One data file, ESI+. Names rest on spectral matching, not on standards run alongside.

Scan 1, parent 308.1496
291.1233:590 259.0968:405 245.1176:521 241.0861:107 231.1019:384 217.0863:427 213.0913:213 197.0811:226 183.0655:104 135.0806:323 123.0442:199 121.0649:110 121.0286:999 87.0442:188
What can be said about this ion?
Ion C16H22NO5+, likely [M+NH4]+ of C16H18O5; structure open. Estimated probability 0.99. RT = 419 s

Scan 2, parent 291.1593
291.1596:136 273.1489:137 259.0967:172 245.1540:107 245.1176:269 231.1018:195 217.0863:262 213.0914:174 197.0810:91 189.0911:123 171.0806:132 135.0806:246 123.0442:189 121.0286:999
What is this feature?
Fragment formulas: 245.1176 C15H17O3+, 217.0863 C13H13O3+, 121.0286 C7H5O2+. The ion is C17H23O4+. Estimated probability 1.00. RT = 416 s

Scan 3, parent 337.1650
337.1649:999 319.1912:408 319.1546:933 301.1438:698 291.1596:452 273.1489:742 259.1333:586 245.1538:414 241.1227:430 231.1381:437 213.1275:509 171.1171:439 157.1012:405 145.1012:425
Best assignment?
The ion is C18H25O6+. Estimated probability 1.00. RT = 388 s

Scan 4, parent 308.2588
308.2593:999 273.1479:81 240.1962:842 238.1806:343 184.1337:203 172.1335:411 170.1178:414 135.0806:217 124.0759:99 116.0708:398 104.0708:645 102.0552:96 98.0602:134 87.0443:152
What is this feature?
The ion is C19H34NO2+. Estimated probability 1.00. RT = 409 s

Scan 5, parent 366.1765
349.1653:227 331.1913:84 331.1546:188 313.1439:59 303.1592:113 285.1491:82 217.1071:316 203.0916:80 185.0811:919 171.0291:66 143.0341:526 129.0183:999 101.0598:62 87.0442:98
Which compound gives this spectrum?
Fragments: 185.0811 C9H13O4+, 143.0341 C6H7O4+, 129.0183 C5H5O4+. Ion C15H28NO9+, likely [M+NH4]+ of C15H24O9; structure open. Class: Carboxylic acids and derivatives. Estimated probability 0.98. RT = 416 s

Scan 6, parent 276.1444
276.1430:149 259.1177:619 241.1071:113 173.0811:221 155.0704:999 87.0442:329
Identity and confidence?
The ion is C12H22NO6+. Estimated probability 1.00. RT = 418 s

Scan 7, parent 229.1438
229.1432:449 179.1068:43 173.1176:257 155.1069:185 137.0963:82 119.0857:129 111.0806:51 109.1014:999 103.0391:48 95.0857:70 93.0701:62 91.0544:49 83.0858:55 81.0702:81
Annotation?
Ion C12H21O4+, likely [M+H]+ of C12H20O4; structure open. Estimated probability 0.90. RT = 404 s

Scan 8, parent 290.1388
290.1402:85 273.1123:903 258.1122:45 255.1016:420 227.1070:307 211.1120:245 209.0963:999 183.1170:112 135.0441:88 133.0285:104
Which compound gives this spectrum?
The ion is C16H20NO4+. Estimated probability 1.00. RT = 385 s

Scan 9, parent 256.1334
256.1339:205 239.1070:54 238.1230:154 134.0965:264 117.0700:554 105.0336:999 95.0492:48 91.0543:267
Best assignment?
Characteristic ions: 105.0336 benzoyl. [M+H]+, C16H17NO2, O=C(NC(CO)Cc1ccccc1)c1ccccc1, N-Benzoyl-L-phenylalaninol [level 2]. Compound class: Benzene and substituted derivatives. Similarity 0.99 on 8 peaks. RT = 415 s

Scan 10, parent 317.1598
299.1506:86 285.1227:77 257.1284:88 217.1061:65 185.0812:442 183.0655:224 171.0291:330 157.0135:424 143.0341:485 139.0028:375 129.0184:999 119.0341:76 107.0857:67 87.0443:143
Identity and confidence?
Main product ions: 143.0341 C6H7O4+, 129.0184 C5H5O4+. The ion is C15H25O7+. Estimated probability 0.91. RT = 420 s

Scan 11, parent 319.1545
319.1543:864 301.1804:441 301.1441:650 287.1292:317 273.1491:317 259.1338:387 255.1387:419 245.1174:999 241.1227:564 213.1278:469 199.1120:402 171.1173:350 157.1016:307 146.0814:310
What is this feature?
The ion is C18H23O5+. Estimated probability 1.00. RT = 428 s

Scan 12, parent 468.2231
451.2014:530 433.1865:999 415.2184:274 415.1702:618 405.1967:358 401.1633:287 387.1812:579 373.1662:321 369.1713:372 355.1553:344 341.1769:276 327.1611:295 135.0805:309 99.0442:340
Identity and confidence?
Assigned ions: 433.1865 C23H29O8+, 387.1812 C22H27O6+. Ion C23H34NO9+, likely [M+NH4]+ of C23H30O9; structure open. Estimated probability 0.92. RT = 397 s

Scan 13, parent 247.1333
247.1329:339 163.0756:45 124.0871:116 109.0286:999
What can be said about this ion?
The ion is C15H19O3+. Estimated probability 1.00. RT = 402 s

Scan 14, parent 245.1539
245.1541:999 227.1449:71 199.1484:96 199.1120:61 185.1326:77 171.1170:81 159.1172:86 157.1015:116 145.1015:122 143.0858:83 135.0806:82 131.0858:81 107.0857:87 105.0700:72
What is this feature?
Main product ions: 157.1015 C12H13+, 145.1015 C11H13+. The ion is C16H21O2+. Estimated probability 1.00. RT = 395 s

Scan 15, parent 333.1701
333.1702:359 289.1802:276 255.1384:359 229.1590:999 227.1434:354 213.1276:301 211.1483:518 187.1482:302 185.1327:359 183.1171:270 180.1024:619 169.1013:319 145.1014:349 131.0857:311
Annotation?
The ion is C19H25O5+. Estimated probability 1.00. RT = 413 s

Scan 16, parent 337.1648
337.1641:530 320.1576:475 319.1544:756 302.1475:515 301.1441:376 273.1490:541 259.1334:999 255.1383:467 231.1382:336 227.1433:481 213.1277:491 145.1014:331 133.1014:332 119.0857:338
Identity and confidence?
Ion C18H25O6+, likely [M+H]+ of C18H24O6; structure open. Estimated probability 0.95. RT = 425 s

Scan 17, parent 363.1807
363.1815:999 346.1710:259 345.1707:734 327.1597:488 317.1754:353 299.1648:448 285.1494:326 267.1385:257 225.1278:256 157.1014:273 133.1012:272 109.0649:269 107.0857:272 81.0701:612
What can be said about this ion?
Peaks explained: 345.1707 C20H25O5+, 327.1597 C20H23O4+, 81.0701 C6H9+. The ion is C20H27O6+. Estimated probability 1.00. RT = 402 s

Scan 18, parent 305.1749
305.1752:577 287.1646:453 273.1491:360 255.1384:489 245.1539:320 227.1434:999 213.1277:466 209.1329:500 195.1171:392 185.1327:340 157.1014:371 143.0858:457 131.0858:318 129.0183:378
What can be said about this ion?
Fragment formulas: 287.1646 C18H23O3+, 255.1384 C17H19O2+, 227.1434 C16H19O+, 213.1277 C15H17O+, 209.1329 C16H17+, 143.0858 C11H11+. The ion is C18H25O4+. Estimated probability 1.00. RT = 420 s

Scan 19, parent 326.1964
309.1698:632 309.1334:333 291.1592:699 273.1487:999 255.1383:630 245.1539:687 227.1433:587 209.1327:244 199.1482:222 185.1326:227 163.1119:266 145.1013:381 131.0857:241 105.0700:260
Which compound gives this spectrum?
Main product ions: 291.1592 C17H23O4+, 273.1487 C17H21O3+. Ion C17H28NO5+, likely [M+NH4]+ of C17H24O5; structure open. Estimated probability 0.98. RT = 382 s

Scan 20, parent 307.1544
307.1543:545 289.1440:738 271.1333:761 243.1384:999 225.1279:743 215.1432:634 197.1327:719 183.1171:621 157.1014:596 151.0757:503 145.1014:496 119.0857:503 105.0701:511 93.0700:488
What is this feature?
The ion is C17H23O5+. Estimated probability 1.00. RT = 405 s

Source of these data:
Source given for the study: environmental samples
MS platform: Q Exactive
Preparation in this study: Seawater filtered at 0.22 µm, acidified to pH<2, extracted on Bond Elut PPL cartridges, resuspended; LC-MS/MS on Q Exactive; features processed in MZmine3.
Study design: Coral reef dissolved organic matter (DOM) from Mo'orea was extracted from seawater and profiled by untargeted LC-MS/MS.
Material: seawater DOM (PPL extract)
Setting: coral reef, Mo'orea
Method: Q Exactive LC-MS/MS, PPL extract
Data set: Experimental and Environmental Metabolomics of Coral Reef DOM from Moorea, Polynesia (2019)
